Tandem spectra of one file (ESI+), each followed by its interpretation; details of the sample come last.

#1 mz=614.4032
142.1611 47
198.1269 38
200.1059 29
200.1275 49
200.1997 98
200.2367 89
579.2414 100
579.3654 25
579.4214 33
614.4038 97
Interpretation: Not annotated. RT = 0.6 min

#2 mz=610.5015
104.1030 6
184.0703 8
279.2321 22 C18H31O2+
389.3416 9 C26H45O2+
401.3517 6
403.3414 7 C23H47O5+
403.3567 24 C27H47O2+
557.4502 34
575.4634 100 C36H63O5+
593.4753 85 C36H65O6+
Interpretation: Ion C36H68NO6+, likely [M+NH4]+ of C36H64O6; structure open. RT = 2.4 min

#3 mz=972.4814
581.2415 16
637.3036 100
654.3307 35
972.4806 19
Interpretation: No confident match or formula. RT = 2.7 min

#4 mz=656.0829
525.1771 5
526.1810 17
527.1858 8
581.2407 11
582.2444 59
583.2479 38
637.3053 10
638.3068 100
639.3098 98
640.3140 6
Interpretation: Not annotated. RT = 2.7 min

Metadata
Sample metadata: run type: pooled QC
Dataset: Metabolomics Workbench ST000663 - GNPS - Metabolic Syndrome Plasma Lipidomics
Keywords: Metabolomics Workbench, ST000663, MS analysis
Repository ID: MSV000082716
